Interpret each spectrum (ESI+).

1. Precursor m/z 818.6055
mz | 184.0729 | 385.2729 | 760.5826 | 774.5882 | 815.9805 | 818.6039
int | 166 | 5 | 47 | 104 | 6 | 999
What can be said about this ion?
[M+H]+ of PC O-40:7, C48H84NO7P (rule-based lipid annotation). Sum composition; the individual chains are not resolved. RT = 6.8 min

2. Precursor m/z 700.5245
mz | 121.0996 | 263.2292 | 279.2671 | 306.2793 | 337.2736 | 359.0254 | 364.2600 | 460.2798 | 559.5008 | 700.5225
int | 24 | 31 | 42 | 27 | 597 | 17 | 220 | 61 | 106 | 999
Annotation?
Composition C39H75NO7P+; not identified further. Likely class: Glycerophospholipids. RT = 6.8 min

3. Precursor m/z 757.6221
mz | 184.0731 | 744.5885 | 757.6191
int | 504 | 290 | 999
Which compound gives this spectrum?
Level 3: SM 38:2;O2 | C43H85N2O6P | [M+H]+. RT = 6.9 min

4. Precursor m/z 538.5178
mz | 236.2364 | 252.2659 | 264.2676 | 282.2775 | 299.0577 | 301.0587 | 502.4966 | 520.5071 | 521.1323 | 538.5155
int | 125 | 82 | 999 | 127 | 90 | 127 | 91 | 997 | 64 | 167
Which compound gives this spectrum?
Lipid: Cer 18:1;O2/16:0 (C34H67NO3, [M+H]+). RT = 6.9 min

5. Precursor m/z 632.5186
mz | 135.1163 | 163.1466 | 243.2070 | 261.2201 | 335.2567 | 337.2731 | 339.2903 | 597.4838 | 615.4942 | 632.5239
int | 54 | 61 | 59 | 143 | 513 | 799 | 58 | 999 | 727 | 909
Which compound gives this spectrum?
Likely formula C39H66O5 ([M+NH4]+, ion C39H70NO5+). Likely class: Glycerolipids. RT = 7.0 min

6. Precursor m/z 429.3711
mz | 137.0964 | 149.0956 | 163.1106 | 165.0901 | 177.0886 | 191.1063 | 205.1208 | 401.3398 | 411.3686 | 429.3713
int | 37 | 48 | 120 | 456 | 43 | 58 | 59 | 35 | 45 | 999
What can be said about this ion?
Composition C29H49O2+; not identified further. Likely class: Prenol lipids. RT = 7.0 min.
Ranked candidates: Cc1c(C)c2c(c(C)c1O)C=CC(C)(CCCC(C)CCCC(C)CCCC(C)C)O2 as [M+H]+ 0.12; Tocopherylquinone, CC1=C(C)C(=O)C(CCC(C)(O)CCCC(C)CCCC(C)CCCC(C)C)=C(C)C1=O as [M+H-H2O]+ 0.09; Cc1c(C)c2c(c(C)c1O)CCC(C)(CCCC(C)CCCC(C)CCCC(C)(C)O)O2 as [M+H-H2O]+ 0.04; 13-hydroxy-alpha-tocopherol, Cc1c(C)c2c(c(C)c1O)CCC(C)(CCCC(C)CCCC(C)CCCC(C)CO)O2 as [M+H-H2O]+ 0.03; not listed 0.72

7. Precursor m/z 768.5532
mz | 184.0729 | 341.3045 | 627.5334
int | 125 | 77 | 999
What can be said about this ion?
Composition C43H79NO8P+; not identified further. Likely class: Glycerophospholipids. RT = 7.1 min

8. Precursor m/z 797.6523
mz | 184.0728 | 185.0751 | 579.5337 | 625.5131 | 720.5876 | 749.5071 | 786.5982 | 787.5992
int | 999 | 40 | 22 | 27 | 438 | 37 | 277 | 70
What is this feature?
Composition C46H90N2O6P+; not identified further. Likely class: Sphingolipids. RT = 7.2 min

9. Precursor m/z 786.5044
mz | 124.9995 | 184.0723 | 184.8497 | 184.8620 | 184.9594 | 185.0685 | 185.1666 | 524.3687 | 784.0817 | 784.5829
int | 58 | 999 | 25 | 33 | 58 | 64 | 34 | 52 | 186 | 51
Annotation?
Precursor ion composition C45H73NO8P+; no structure assigned. RT = 7.3 min

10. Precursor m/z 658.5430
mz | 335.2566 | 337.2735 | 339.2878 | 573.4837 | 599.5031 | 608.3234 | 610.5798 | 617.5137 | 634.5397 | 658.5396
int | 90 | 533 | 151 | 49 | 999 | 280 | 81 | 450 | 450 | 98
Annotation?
Composition C41H72NO5+; not identified further. Likely class: Glycerolipids. RT = 7.4 min

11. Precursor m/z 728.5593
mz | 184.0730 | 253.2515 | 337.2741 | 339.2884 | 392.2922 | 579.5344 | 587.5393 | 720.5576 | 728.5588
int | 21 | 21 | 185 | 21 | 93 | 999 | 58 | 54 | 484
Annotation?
Composition C41H79NO7P+; not identified further. Likely class: Glycerophospholipids. RT = 7.4 min

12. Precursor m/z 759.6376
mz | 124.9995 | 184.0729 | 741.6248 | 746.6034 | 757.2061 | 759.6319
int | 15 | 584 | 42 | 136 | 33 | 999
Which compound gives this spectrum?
Level 3: SM 38:1;O2 | C43H87N2O6P | [M+H]+. RT = 7.4 min

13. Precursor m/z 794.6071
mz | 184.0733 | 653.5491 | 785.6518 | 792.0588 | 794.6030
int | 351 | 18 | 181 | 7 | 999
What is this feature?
Lipid: PC O-38:5 (C46H84NO7P, [M+H]+). Sum composition; the individual chains are not resolved. RT = 7.4 min

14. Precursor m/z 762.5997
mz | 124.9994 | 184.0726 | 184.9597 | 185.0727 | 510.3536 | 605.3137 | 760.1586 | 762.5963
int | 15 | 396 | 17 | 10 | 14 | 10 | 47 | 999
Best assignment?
Level 3: PC 34:0 | C42H84NO8P | [M+H]+. RT = 7.5 min

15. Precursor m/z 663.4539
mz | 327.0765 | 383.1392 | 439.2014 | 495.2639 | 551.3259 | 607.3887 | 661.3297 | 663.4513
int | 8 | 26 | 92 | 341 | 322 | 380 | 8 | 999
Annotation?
Neutral formula C42H63O4P ([M+H]+); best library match Tris(2,4-di-tert-butylphenyl)phosphate, SMILES CC(C)(C)c1ccc(OP(=O)(Oc2ccc(C(C)(C)C)cc2C(C)(C)C)Oc2ccc(C(C)(C)C)cc2C(C)(C)C)c(C(C)(C)C)c1. (Organic acids and derivatives / Organic phosphoric acids and derivatives). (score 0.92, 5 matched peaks). RT = 7.6 min

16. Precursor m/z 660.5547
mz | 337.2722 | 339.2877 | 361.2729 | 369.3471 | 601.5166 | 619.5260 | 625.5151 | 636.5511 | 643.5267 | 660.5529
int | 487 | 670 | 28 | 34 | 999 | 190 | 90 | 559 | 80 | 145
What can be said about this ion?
Composition C41H74NO5+; not identified further. Likely class: Glycerolipids. RT = 7.7 min

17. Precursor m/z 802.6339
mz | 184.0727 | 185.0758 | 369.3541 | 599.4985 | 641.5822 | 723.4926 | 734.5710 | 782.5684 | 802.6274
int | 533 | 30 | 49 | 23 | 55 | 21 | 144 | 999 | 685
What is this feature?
phosphatidylcholine; PC 37:1; C45H88NO8P; [M+H]+. RT = 7.9 min

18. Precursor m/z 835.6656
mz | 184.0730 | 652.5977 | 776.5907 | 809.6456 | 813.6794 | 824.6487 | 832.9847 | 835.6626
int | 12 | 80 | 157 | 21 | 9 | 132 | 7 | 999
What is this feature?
Likely formula C47H93N2O6P ([M+Na]+, ion C47H93N2NaO6P+). Likely class: Sphingolipids. RT = 7.9 min

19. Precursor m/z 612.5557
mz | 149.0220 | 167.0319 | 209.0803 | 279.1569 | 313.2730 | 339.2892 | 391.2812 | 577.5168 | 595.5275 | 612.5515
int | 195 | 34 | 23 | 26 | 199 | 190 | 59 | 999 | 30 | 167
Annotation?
Composition C37H74NO5+; not identified further. Likely class: Glycerolipids. RT = 8.0 min

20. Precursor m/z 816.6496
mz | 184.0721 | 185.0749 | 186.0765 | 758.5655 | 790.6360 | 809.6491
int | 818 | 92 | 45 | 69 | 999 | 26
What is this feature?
Fragments are those of a phosphatidylcholine. Mass fits PC 38:1, C46H90NO8P, as [M+H]+. RT = 8.2 min

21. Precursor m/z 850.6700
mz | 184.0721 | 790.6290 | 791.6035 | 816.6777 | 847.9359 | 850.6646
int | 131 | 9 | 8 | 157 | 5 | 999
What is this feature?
ether phosphatidylcholine; PC O-42:5; C50H92NO7P; [M+H]+. RT = 8.2 min

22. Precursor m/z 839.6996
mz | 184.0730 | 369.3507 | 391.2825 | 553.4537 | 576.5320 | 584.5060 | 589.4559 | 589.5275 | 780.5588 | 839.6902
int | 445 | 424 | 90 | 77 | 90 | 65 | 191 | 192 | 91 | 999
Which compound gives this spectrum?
Fragments are those of a sphingomyelin. Mass fits SM 44:3;O2, C49H95N2O6P, as [M+H]+. Sum composition; the individual chains are not resolved. RT = 8.3 min

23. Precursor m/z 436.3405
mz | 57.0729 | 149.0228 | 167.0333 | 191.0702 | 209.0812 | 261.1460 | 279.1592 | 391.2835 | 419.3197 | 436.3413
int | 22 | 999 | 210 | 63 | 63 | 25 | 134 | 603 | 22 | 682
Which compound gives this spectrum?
Composition C26H46NO4+; not identified further. Likely class: Benzene and substituted derivatives. May be an in-source fragment. RT = 8.4 min

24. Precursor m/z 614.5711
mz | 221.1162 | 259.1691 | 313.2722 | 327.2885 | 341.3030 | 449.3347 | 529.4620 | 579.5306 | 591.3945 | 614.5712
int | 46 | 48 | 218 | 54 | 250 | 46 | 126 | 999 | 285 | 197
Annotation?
diacylglycerol; DG 16:0_18:0; C37H72O5; [M+NH4]+. RT = 8.4 min

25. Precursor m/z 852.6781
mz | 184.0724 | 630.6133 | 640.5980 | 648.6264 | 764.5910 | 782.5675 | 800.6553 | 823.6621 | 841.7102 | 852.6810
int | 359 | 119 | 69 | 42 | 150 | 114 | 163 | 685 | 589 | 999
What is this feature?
[M+H]+ of PC O-42:4, C50H94NO7P (rule-based lipid annotation). RT = 8.5 min

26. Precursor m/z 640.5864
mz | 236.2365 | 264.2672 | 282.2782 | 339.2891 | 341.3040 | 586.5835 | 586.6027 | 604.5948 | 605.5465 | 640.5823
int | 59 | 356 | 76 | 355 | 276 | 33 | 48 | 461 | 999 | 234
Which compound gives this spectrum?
Composition C39H78NO5+; not identified further. Likely class: Glycerolipids. RT = 8.5 min

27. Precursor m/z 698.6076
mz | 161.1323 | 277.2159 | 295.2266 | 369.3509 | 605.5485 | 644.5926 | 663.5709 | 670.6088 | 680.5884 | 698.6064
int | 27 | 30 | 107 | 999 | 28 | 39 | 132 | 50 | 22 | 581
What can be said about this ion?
Likely formula C45H76O4 ([M+NH4]+, ion C45H80NO4+). Likely class: Steroids and steroid derivatives. RT = 8.5 min

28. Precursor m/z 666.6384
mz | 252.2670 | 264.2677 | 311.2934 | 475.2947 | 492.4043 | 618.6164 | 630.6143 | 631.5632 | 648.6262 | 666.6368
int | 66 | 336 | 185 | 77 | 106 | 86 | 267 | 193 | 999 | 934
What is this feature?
Lipid Cer 42:1;O3 (C42H83NO4, [M+H]+); chains and positions are not fixed. RT = 8.7 min

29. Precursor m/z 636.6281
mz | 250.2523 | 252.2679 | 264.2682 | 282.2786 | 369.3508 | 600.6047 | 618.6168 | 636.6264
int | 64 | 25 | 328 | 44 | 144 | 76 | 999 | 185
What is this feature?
Cer 18:1;O2/23:0, C41H81NO3, [M+H]+; ceramide by its class-specific fragments. Double-bond positions are not determined. RT = 8.7 min

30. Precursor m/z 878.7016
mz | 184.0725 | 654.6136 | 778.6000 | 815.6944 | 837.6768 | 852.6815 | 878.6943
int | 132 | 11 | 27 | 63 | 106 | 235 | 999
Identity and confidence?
Level 3: PC O-44:5 | C52H96NO7P | [M+H]+. RT = 8.8 min

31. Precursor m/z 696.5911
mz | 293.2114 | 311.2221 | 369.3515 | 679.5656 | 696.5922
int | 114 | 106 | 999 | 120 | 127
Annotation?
Likely formula C45H74O4 ([M+NH4]+, ion C45H78NO4+). Likely class: Steroids and steroid derivatives. RT = 8.9 min

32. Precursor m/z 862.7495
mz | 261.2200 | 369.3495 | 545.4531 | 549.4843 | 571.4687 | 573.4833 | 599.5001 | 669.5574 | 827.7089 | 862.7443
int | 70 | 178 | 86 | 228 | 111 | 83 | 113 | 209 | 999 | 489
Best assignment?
Likely formula C53H96O7 ([M+NH4]+, ion C53H100NO7+). RT = 9.1 min

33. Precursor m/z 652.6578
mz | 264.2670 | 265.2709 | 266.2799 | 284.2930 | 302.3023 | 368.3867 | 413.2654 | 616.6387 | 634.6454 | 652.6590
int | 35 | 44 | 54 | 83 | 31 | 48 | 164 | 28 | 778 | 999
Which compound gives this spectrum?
C42H85NO3, [M+H]+: Cer 42:0;O2 or an isomer (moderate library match). Sum composition; the individual chains are not resolved. Compound class: ceramide. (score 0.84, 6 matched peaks). RT = 9.1 min

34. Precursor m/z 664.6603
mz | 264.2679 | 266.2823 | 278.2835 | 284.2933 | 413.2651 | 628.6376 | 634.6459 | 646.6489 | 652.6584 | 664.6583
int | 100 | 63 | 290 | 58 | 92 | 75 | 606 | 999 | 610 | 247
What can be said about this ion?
Composition C43H86NO3+; not identified further. Likely class: Sphingolipids. RT = 9.1 min

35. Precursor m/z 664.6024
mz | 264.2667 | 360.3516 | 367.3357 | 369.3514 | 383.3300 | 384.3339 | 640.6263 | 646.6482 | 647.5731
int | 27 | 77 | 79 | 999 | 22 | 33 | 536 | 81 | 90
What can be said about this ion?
[M+NH4]+ of CE 18:3, C45H74O2 (rule-based lipid annotation). RT = 9.3 min

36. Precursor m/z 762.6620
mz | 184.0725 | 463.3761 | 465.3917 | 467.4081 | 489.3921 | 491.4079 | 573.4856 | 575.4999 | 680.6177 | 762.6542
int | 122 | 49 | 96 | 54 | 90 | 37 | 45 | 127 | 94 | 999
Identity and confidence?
Level 4: C47H88NO6+. RT = 9.4 min

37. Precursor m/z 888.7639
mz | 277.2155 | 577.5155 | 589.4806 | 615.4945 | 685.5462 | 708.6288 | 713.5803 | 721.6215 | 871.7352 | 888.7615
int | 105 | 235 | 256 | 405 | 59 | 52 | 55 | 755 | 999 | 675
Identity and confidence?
Composition C55H102NO7+; not identified further. Likely class: Glycerolipids. RT = 9.5 min

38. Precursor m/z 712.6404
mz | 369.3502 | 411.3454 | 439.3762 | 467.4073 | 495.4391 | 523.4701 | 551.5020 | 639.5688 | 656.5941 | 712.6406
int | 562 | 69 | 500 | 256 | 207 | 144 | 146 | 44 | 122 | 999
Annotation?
Composition C43H86NO6+; not identified further. Likely class: Glycerolipids. RT = 9.6 min

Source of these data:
Study design: Human plasma lipidomics after dietary interventions: a saturated versus monounsaturated fat diet for 4 weeks, or overfeeding for 2 weeks. Runs are mostly individual plasma samples plus reference pooled samples.
Run type: pooled QC
Title: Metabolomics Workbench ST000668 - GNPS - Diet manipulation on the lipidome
